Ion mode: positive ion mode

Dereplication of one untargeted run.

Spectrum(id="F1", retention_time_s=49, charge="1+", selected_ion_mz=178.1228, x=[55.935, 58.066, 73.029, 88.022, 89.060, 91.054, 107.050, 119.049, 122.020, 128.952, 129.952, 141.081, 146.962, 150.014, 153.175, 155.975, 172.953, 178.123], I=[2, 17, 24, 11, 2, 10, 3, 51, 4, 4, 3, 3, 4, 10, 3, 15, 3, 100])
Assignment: Composition C11H16NO+; not identified further. Confidence 1.00.
Annotated peaks: m/z 178.123 C11H16NO+ (precursor) | m/z 119.049 C8H7O+ loss of C3H9N | m/z 107.050 C7H7O+ loss of C4H9N | m/z 91.054 C7H7+ loss of C4H9NO | m/z 58.066 C3H8N+ loss of C8H8O
Chance of each structure for C11H16NO [M]+: 34% trimethyl(phenacyl)azanium, C[N+](C)(C)CC(=O)c1ccccc1 | 14% (2-formylphenyl)methyl-trimethylazanium, C[N+](C)(C)Cc1ccccc1C=O | 10% (3-formylphenyl)methyl-trimethylazanium, C[N+](C)(C)Cc1cccc(C=O)c1 | 3% (4-formylphenyl)methyl-trimethylazanium, C[N+](C)(C)Cc1ccc(C=O)cc1 | 39% not listed

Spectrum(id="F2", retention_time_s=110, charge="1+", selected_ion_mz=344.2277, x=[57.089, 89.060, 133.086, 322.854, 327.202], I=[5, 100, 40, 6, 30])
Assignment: [M+NH4]+ of C14H30O8: heptaethylene glycol, OCCOCCOCCOCCOCCOCCOCCO. Confidence 0.94.
Annotated peaks: m/z 327.202 C14H31O8+ loss of NH3 | m/z 133.086 C6H13O3+ (*CCOCCOCCO) | m/z 89.060 C4H9O2+ (*CCOCCO)
Chance of each structure for C14H30O8 [M+NH4]+: 94% heptaethylene glycol, OCCOCCOCCOCCOCCOCCOCCO | 6% not listed

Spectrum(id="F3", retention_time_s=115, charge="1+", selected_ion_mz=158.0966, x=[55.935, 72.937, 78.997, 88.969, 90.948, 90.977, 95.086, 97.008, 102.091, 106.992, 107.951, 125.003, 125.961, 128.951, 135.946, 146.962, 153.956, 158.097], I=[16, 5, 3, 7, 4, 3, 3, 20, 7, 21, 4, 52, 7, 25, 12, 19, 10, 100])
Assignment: Unknown.

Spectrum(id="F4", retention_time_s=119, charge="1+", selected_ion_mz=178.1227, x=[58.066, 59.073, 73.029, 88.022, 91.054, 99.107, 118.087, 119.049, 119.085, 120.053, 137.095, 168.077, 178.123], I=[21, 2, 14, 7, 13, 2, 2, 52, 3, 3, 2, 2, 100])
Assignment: Composition C11H16NO+; not identified further. Confidence 1.00.
Annotated peaks: m/z 178.123 C11H16NO+ (precursor) | m/z 137.095 C9H13O+ loss of C2H3N | m/z 119.085 C9H11+ loss of C2H5NO | m/z 119.049 C8H7O+ loss of C3H9N | m/z 91.054 C7H7+ loss of C4H9NO | m/z 58.066 C3H8N+ loss of C8H8O
Chance of each structure for C11H16NO [M]+: 34% (3-formylphenyl)methyl-trimethylazanium, C[N+](C)(C)Cc1cccc(C=O)c1 | 27% (2-formylphenyl)methyl-trimethylazanium, C[N+](C)(C)Cc1ccccc1C=O | 16% trimethyl(phenacyl)azanium, C[N+](C)(C)CC(=O)c1ccccc1 | 4% (4-formylphenyl)methyl-trimethylazanium, C[N+](C)(C)Cc1ccc(C=O)cc1 | 19% not listed

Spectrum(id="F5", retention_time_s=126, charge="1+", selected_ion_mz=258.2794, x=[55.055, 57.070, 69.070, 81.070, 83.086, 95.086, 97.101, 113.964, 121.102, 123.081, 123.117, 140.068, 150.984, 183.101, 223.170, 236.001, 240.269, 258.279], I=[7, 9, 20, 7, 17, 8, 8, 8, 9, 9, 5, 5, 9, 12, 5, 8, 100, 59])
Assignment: Likely formula C16H35NO ([M+H]+, ion C16H36NO+). Confidence 0.92.
Annotated peaks: m/z 258.279 C16H36NO+ (precursor) | m/z 240.269 C16H34N+ loss of H2O | m/z 123.117 C9H15+ loss of C7H21NO | m/z 97.101 C7H13+ loss of C9H23NO | m/z 95.086 C7H11+ loss of C9H25NO | m/z 83.086 C6H11+ loss of C10H25NO | m/z 81.070 C6H9+ loss of C10H27NO | m/z 69.070 C5H9+ loss of C11H27NO | m/z 57.070 C4H9+ | m/z 55.055 C4H7+
Chance of each structure for C16H35NO [M+H]+: 22% 1-aminohexadecan-2-ol, CCCCCCCCCCCCCCC(O)CN | 3% CCCCCCCCCCCCC(O)CCCN (in silico) | 75% not listed

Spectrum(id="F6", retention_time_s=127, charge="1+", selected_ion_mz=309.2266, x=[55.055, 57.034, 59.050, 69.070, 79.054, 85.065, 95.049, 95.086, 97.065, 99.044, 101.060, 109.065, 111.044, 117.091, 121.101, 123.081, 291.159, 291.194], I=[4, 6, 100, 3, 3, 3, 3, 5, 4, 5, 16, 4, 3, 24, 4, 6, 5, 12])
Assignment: Likely formula C15H32O6 ([M+H]+, ion C15H33O6+). Likely class: Organooxygen compounds. Confidence 0.93.
Annotated peaks: m/z 123.081 C8H11O+ loss of C7H22O5 | m/z 117.091 C6H13O2+ loss of C9H20O4 | m/z 109.065 C7H9O+ | m/z 101.060 C5H9O2+ | m/z 99.044 C5H7O2+ | m/z 95.086 C7H11+ | m/z 59.050 C3H7O+ | m/z 57.034 C3H5O+
Chance of each structure for C15H32O6 [M+H]+: 28% PPG (5), CC(O)COC(C)COC(C)COC(C)COC(C)CO | 8% CC(O)COCC(C)OC(C)COCC(C)OC(C)CO | 4% CC(O)COC(C)COCC(C)OCC(C)OCC(C)O | 3% OCCCOCCCOCCCOCCCOCCCO | 57% not listed

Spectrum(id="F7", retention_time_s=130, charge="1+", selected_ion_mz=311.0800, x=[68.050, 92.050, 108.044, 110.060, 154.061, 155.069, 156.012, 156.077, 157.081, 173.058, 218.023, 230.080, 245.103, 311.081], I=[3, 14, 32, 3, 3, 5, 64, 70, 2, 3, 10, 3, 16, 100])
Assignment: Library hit: Sulfadimethoxine; C12H14N4O4S; [M+H]+; COc1cc(NS(=O)(=O)c2ccc(N)cc2)nc(OC)n1. The isomer Sulfadoxine (COc1ncnc(NS(=O)(=O)c2ccc(N)cc2)c1OC) fits about as well.
Annotated peaks: m/z 311.081 C12H15N4O4S+ (precursor) | m/z 245.103 C12H13N4O2+ loss of H2O2S | m/z 218.023 C6H8N3O4S+ loss of C6H7N | m/z 156.077 C6H10N3O2+ loss of C6H5NO2S | m/z 156.012 C6H6NO2S+ loss of C6H9N3O2 | m/z 154.061 C6H8N3O2+ loss of C6H7NO2S | m/z 110.060 C6H8NO+ | m/z 108.044 C6H6NO+ | m/z 92.050 C6H6N+

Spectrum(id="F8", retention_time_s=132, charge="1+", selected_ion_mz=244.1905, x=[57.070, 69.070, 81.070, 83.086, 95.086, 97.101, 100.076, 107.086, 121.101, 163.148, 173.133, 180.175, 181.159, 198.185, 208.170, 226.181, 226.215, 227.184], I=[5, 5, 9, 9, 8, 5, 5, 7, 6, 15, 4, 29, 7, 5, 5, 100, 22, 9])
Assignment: Likely formula C13H25NO3 ([M+H]+, ion C13H26NO3+). Likely class: Fatty Acyls. Confidence 0.97.
Annotated peaks: m/z 226.181 C13H24NO2+ loss of H2O | m/z 208.170 C13H22NO+ loss of 2 H2O | m/z 198.185 C12H24NO+ loss of CH2O2 | m/z 181.159 C12H21O+ loss of CH5NO2 | m/z 180.175 C12H22N+ loss of CH2O2 + H2O | m/z 173.133 C13H17+ loss of H9NO3 | m/z 163.148 C12H19+ loss of CH7NO3 | m/z 121.101 C9H13+ loss of C4H13NO3 | m/z 107.086 C8H11+ loss of C5H15NO3 | m/z 100.076 C5H10NO+ loss of C8H16O2 | m/z 97.101 C7H13+ loss of C6H13NO3 | m/z 95.086 C7H11+ loss of C6H15NO3 | m/z 83.086 C6H11+ loss of C7H15NO3 | m/z 81.070 C6H9+ loss of C7H17NO3 | m/z 69.070 C5H9+ loss of C8H17NO3 | m/z 57.070 C4H9+ loss of C9H17NO3
Chance of each structure for C13H25NO3 [M+H]+: 21% 13-amino-13-oxotridecanoic acid, NC(=O)CCCCCCCCCCCC(=O)O (in silico) | 79% not listed

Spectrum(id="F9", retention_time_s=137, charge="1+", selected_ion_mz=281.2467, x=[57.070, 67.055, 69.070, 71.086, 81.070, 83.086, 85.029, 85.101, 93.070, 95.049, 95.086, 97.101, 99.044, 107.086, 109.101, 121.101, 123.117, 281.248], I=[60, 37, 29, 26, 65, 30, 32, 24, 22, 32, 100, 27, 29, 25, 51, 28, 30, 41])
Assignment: Composition C18H33O2+; not identified further. Confidence 1.00.
Annotated peaks: m/z 281.248 C18H33O2+ (precursor) | m/z 123.117 C9H15+ loss of C9H18O2 | m/z 121.101 C9H13+ loss of C9H20O2 | m/z 109.101 C8H13+ loss of C10H20O2 | m/z 107.086 C8H11+ loss of C10H22O2 | m/z 99.044 C5H7O2+ loss of C13H26 | m/z 97.101 C7H13+ loss of C11H20O2 | m/z 95.086 C7H11+ loss of C11H22O2 | m/z 95.049 C6H7O+ loss of C12H26O | m/z 93.070 C7H9+ loss of C11H24O2 | m/z 85.101 C6H13+ loss of C12H20O2 | m/z 85.029 C4H5O2+ loss of C14H28 | m/z 83.086 C6H11+ loss of C12H22O2 | m/z 81.070 C6H9+ | m/z 71.086 C5H11+ | m/z 69.070 C5H9+ | m/z 67.055 C5H7+ | m/z 57.070 C4H9+

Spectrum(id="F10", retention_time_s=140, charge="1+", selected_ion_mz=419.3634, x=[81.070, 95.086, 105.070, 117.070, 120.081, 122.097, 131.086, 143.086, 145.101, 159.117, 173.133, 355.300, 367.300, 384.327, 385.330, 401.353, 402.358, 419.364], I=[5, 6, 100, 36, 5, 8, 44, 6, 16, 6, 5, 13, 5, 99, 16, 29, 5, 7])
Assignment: Likely formula C26H46N2O2 ([M+H]+, ion C26H47N2O2+). Confidence 0.85.
Annotated peaks: m/z 419.364 C26H47N2O2+ (precursor) | m/z 401.353 C26H45N2O+ loss of H2O | m/z 384.327 C26H42NO+ loss of H2O + NH3 | m/z 355.300 C25H39O+ loss of CH8N2O | m/z 173.133 C13H17+ | m/z 159.117 C12H15+ | m/z 145.101 C11H13+ | m/z 143.086 C11H11+ | m/z 131.086 C10H11+ | m/z 122.097 C8H12N+ | m/z 120.081 C8H10N+ | m/z 117.070 C9H9+ | m/z 105.070 C8H9+ | m/z 95.086 C7H11+ | m/z 81.070 C6H9+

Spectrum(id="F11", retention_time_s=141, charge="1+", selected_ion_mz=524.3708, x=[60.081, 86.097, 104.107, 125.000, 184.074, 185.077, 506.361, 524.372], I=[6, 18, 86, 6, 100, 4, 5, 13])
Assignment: Fragments are those of a lysophosphatidylcholine. Mass fits LPC 18:0, C26H54NO7P, as [M+H]+.
Annotated peaks: m/z 524.372 C26H55NO7P+ (precursor) | m/z 506.361 C26H53NO6P+ loss of H2O | m/z 184.074 C5H15NO4P+ | m/z 125.000 C2H6O4P+ | m/z 104.107 C5H14NO+ | m/z 86.097 C5H12N+ | m/z 60.081 C3H10N+

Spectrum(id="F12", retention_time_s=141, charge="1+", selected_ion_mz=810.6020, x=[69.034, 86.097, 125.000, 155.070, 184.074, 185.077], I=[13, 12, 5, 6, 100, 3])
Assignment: Likely formula C46H84NO8P ([M+H]+, ion C46H85NO8P+). Likely class: Glycerophospholipids. Confidence 0.92.
Annotated peaks: m/z 184.074 C5H15NO4P+ | m/z 155.070 C8H11O3+ | m/z 125.000 C2H6O4P+ | m/z 86.097 C5H12N+ | m/z 69.034 C4H5O+

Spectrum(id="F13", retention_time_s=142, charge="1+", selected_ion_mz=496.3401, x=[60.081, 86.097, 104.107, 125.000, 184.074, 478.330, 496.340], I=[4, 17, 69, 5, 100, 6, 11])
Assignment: [M+H]+ of LPC 16:0, C24H50NO7P (rule-based lipid annotation).
Annotated peaks: m/z 496.340 C24H51NO7P+ (precursor) | m/z 478.330 C24H49NO6P+ loss of H2O | m/z 184.074 C5H15NO4P+ | m/z 125.000 C2H6O4P+ | m/z 104.107 C5H14NO+ | m/z 86.097 C5H12N+ | m/z 60.081 C3H10N+

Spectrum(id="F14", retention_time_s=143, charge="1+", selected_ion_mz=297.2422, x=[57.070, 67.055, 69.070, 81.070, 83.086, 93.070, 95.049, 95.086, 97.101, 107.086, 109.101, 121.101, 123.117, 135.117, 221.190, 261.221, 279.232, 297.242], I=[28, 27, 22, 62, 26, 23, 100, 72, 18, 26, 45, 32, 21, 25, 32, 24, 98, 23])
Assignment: Composition C18H33O3+; not identified further. Confidence 1.00.
Annotated peaks: m/z 297.242 C18H33O3+ (precursor) | m/z 279.232 C18H31O2+ loss of H2O | m/z 261.221 C18H29O+ loss of 2 H2O | m/z 221.190 C15H25O+ loss of C3H8O2 | m/z 135.117 C10H15+ loss of C8H18O3 | m/z 123.117 C9H15+ loss of C9H18O3 | m/z 121.101 C9H13+ loss of C9H20O3 | m/z 109.101 C8H13+ loss of C10H20O3 | m/z 107.086 C8H11+ loss of C10H22O3 | m/z 97.101 C7H13+ | m/z 95.086 C7H11+ | m/z 95.049 C6H7O+ | m/z 93.070 C7H9+ | m/z 83.086 C6H11+ | m/z 81.070 C6H9+ | m/z 69.070 C5H9+ | m/z 67.055 C5H7+ | m/z 57.070 C4H9+

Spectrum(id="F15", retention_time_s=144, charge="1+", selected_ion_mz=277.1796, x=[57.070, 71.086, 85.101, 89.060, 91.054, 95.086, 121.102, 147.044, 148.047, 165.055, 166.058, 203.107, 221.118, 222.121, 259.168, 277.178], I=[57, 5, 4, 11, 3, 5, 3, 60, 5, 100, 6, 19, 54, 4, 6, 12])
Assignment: Composition C17H25O3+; not identified further. Confidence 1.00.
Annotated peaks: m/z 277.178 C17H25O3+ (precursor) | m/z 221.118 C13H17O3+ loss of C4H8 | m/z 203.107 C13H15O2+ loss of C4H10O | m/z 165.055 C9H9O3+ loss of C8H16 | m/z 147.044 C9H7O2+ loss of C8H18O | m/z 95.086 C7H11+ loss of C10H14O3 | m/z 85.101 C6H13+ loss of C11H12O3 | m/z 71.086 C5H11+ | m/z 57.070 C4H9+

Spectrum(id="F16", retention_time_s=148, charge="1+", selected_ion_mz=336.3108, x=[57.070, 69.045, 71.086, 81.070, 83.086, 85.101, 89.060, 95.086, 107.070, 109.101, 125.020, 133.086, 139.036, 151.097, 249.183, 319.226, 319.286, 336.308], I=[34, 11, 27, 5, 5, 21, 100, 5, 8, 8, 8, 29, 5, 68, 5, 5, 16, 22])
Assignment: Triethylene Glycol Monododecyl Ether, CCCCCCCCCCCCOCCOCCOCCO or a close isomer (C18H38O4, [M+NH4]+). Confidence 0.96.
Annotated peaks: m/z 336.308 C18H42NO4+ (precursor) | m/z 319.286 C18H39O4+ loss of NH3 | m/z 151.097 C6H15O4+ loss of C12H27N | m/z 109.101 C8H13+ | m/z 107.070 C4H11O3+ | m/z 95.086 C7H11+ | m/z 85.101 C6H13+ | m/z 83.086 C6H11+ | m/z 81.070 C6H9+ | m/z 71.086 C5H11+ | m/z 57.070 C4H9+
Chance of each structure for C18H38O4 [M+NH4]+: 39% Triethylene Glycol Monododecyl Ether, CCCCCCCCCCCCOCCOCCOCCO | 3% 2-[2-[2-(10-methylundecoxy)ethoxy]ethoxy]ethanol, CC(C)CCCCCCCCCOCCOCCOCCO | 58% not listed

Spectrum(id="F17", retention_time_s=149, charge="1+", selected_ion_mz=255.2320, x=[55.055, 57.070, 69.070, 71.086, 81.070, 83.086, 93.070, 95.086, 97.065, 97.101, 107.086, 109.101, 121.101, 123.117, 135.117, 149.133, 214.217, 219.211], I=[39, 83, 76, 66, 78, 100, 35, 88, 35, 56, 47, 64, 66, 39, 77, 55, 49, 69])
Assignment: Composition C16H31O2+; not identified further. Likely class: Fatty Acyls. Confidence 1.00.
Annotated peaks: m/z 219.211 C16H27+ loss of 2 H2O | m/z 135.117 C10H15+ loss of C6H16O2 | m/z 123.117 C9H15+ loss of C7H16O2 | m/z 121.101 C9H13+ loss of C7H18O2 | m/z 109.101 C8H13+ loss of C8H18O2 | m/z 107.086 C8H11+ loss of C8H20O2 | m/z 97.101 C7H13+ loss of C9H18O2 | m/z 97.065 C6H9O+ loss of C10H22O | m/z 95.086 C7H11+ loss of C9H20O2 | m/z 93.070 C7H9+ loss of C9H22O2 | m/z 83.086 C6H11+ loss of C10H20O2 | m/z 81.070 C6H9+ loss of C10H22O2 | m/z 71.086 C5H11+ loss of C11H20O2 | m/z 69.070 C5H9+ loss of C11H22O2 | m/z 57.070 C4H9+ loss of C12H22O2 | m/z 55.055 C4H7+

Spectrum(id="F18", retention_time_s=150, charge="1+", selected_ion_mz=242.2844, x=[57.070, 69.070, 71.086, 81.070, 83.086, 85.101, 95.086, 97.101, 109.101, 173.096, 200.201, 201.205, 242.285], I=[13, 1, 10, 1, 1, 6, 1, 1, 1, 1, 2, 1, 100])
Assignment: Composition C16H36N+; not identified further. Likely class: Organonitrogen compounds. Confidence 1.00.
Annotated peaks: m/z 242.285 C16H36N+ (precursor) | m/z 97.101 C7H13+ loss of C9H23N | m/z 85.101 C6H13+ loss of C10H23N | m/z 83.086 C6H11+ loss of C10H25N | m/z 71.086 C5H11+ loss of C11H25N | m/z 69.070 C5H9+ loss of C11H27N | m/z 57.070 C4H9+ loss of C12H27N

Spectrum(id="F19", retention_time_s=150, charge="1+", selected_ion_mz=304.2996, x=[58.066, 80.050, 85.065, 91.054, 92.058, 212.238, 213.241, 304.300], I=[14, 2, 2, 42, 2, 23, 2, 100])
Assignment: Benzododecinium, CCCCCCCCCCCC[N+](C)(C)Cc1ccccc1 or a close isomer (C21H38N, [M]+). Likely class: Benzene and substituted derivatives. Confidence 0.96.
Annotated peaks: m/z 304.300 C21H38N+ (precursor) | m/z 212.238 C14H30N+ loss of C7H8 | m/z 91.054 C7H7+ | m/z 80.050 C5H6N+ | m/z 58.066 C3H8N+
Chance of each structure for C21H38N [M]+: 96% Benzododecinium, CCCCCCCCCCCC[N+](C)(C)Cc1ccccc1 | 4% not listed

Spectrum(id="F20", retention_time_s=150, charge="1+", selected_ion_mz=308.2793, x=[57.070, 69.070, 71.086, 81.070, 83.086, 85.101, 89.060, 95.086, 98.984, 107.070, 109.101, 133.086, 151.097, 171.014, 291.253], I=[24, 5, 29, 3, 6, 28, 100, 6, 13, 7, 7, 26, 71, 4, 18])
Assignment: Likely formula C16H34O4 ([M+NH4]+, ion C16H38NO4+). Confidence 0.96.
Annotated peaks: m/z 291.253 C16H35O4+ loss of NH3 | m/z 151.097 C6H15O4+ loss of C10H23N | m/z 109.101 C8H13+ loss of C8H25NO4 | m/z 107.070 C4H11O3+ | m/z 95.086 C7H11+ | m/z 85.101 C6H13+ | m/z 83.086 C6H11+ | m/z 71.086 C5H11+ | m/z 69.070 C5H9+ | m/z 57.070 C4H9+
Chance of each structure for C16H34O4 [M+NH4]+: 49% 2-[2-(2-decoxyethoxy)ethoxy]ethanol, CCCCCCCCCCOCCOCCOCCO | 14% 2-[2-[2-(8-methylnonoxy)ethoxy]ethoxy]ethanol, CC(C)CCCCCCCOCCOCCOCCO | 6% 2-[2-[2-(3-methylnonoxy)ethoxy]ethoxy]ethanol, CCCCCCC(C)CCOCCOCCOCCO | 4% 2-[2-[2-(7-methylnonoxy)ethoxy]ethoxy]ethanol, CCC(C)CCCCCCOCCOCCOCCO | 27% not listed

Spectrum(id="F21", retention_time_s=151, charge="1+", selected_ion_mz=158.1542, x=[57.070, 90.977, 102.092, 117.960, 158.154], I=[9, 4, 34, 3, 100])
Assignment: Likely formula C9H19NO ([M+H]+, ion C9H20NO+). Confidence 0.97.
Annotated peaks: m/z 158.154 C9H20NO+ (precursor) | m/z 102.092 C5H12NO+ loss of C4H8 | m/z 57.070 C4H9+ loss of C5H11NO

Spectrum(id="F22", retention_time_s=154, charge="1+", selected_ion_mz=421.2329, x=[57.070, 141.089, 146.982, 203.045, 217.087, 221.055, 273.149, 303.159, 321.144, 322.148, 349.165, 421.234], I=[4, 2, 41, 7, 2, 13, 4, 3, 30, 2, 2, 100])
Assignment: Likely formula C18H39O7P ([M+Na]+, ion C18H39NaO7P+). Confidence 0.98.
Annotated peaks: m/z 421.234 C18H39NaO7P+ (precursor) | m/z 321.144 C12H27NaO6P+ loss of C6H12O | m/z 221.055 C6H15NaO5P+ | m/z 203.045 C6H13NaO4P+ | m/z 146.982 C2H5NaO4P+ | m/z 141.089 C6H14NaO2+ | m/z 57.070 C4H9+
Chance of each structure for C18H39O7P [M+Na]+: 17% Tri(butoxyethyl)phosphate, CCCCOCCOP(=O)(OCCOCCCC)OCCOCCCC | 83% not listed

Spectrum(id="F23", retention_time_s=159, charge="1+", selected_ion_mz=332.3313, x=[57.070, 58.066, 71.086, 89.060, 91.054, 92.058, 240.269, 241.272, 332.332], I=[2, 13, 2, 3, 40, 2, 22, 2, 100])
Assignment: Benzyl-dimethyl-tetradecylammonium, CCCCCCCCCCCCCC[N+](C)(C)Cc1ccccc1 or a close isomer (C23H42N, [M]+). Likely class: Benzene and substituted derivatives. Confidence 0.96.
Annotated peaks: m/z 332.332 C23H42N+ (precursor) | m/z 240.269 C16H34N+ loss of C7H8 | m/z 91.054 C7H7+ | m/z 71.086 C5H11+ | m/z 58.066 C3H8N+ | m/z 57.070 C4H9+
Chance of each structure for C23H42N [M]+: 96% Benzyl-dimethyl-tetradecylammonium, CCCCCCCCCCCCCC[N+](C)(C)Cc1ccccc1 | 4% not listed

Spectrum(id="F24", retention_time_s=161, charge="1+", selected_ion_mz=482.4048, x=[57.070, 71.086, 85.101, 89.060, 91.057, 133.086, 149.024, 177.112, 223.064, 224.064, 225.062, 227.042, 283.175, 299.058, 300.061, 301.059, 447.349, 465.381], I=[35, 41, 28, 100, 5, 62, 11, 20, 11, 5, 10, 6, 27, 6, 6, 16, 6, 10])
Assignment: Likely formula C25H52O7 ([M+NH4]+, ion C25H56NO7+). Confidence 0.96.
Annotated peaks: m/z 465.381 C25H53O7+ loss of NH3 | m/z 283.175 C12H27O7+ loss of C13H29N | m/z 85.101 C6H13+ | m/z 71.086 C5H11+ | m/z 57.070 C4H9+
Chance of each structure for C25H52O7 [M+NH4]+: 30% CCCCCCCCCCCCCOCCOCCOCCOCCOCCOCCO | 11% CC(C)CCCCCCCCCCOCCOCCOCCOCCOCCOCCO | 59% not listed

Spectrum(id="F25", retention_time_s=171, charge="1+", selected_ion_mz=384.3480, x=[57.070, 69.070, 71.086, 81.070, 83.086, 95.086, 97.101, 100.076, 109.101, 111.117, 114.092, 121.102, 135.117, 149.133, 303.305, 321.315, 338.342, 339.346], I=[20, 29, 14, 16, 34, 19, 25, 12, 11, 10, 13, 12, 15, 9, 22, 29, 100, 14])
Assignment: Likely formula C23H45NO3 ([M+H]+, ion C23H46NO3+). Confidence 0.98.
Annotated peaks: m/z 338.342 C22H44NO+ loss of CH2O2 | m/z 321.315 C22H41O+ loss of CH5NO2 | m/z 303.305 C22H39+ loss of CH7NO3 | m/z 149.133 C11H17+ | m/z 135.117 C10H15+ | m/z 121.102 C9H13+ | m/z 114.092 C6H12NO+ | m/z 111.117 C8H15+ | m/z 109.101 C8H13+ | m/z 100.076 C5H10NO+ | m/z 97.101 C7H13+ | m/z 95.086 C7H11+ | m/z 83.086 C6H11+ | m/z 81.070 C6H9+ | m/z 71.086 C5H11+ | m/z 69.070 C5H9+ | m/z 57.070 C4H9+

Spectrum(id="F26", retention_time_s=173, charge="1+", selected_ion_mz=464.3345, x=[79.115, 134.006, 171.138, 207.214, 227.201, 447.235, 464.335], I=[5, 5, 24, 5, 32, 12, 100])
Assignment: Unknown.

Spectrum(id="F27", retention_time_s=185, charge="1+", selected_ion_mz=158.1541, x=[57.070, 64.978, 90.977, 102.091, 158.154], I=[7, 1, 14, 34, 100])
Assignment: Likely formula C9H19NO ([M+H]+, ion C9H20NO+). Confidence 0.99.
Annotated peaks: m/z 158.154 C9H20NO+ (precursor) | m/z 102.091 C5H12NO+ loss of C4H8 | m/z 57.070 C4H9+ loss of C5H11NO

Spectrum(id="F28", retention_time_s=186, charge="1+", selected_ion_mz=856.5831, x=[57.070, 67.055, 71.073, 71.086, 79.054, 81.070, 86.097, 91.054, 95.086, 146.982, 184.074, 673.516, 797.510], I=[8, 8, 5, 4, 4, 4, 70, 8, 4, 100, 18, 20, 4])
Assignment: Lipid PC 40:6 (C48H84NO8P, [M+Na]+); chains and positions are not fixed. Confidence 0.91.
Annotated peaks: m/z 146.982 C2H5NaO4P+ | m/z 95.086 C7H11+ | m/z 91.054 C7H7+ | m/z 86.097 C5H12N+ | m/z 81.070 C6H9+ | m/z 71.086 C5H11+ | m/z 67.055 C5H7+ | m/z 57.070 C4H9+

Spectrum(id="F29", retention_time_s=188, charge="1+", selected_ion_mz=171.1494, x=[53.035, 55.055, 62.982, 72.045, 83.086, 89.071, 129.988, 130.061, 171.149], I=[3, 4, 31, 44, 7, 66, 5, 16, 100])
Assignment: Likely formula C9H18N2O ([M+H]+, ion C9H19N2O+). Confidence 0.96.
Annotated peaks: m/z 171.149 C9H19N2O+ (precursor) | m/z 89.071 C3H9N2O+ loss of C6H10 | m/z 83.086 C6H11+ loss of C3H8N2O | m/z 72.045 C3H6NO+ loss of C6H13N | m/z 55.055 C4H7+ loss of C5H12N2O
Chance of each structure for C9H18N2O [M+H]+: 26% 3-Cyclohexyl-1,1-dimethylurea, CN(C)C(=O)NC1CCCCC1 | 74% not listed
